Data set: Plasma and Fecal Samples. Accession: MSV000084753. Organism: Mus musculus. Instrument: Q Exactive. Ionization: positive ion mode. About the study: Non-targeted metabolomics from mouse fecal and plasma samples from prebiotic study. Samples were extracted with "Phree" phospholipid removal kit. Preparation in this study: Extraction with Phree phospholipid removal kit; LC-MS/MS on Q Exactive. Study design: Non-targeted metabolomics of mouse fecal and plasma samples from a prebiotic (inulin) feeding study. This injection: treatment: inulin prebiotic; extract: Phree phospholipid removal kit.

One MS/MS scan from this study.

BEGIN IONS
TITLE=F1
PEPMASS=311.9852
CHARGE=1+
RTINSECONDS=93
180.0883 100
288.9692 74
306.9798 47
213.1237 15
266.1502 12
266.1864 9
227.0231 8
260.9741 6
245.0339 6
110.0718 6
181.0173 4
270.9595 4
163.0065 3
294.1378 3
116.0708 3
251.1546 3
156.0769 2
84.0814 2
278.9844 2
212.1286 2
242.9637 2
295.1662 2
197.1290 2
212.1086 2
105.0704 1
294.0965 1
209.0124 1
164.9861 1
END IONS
Unassigned.
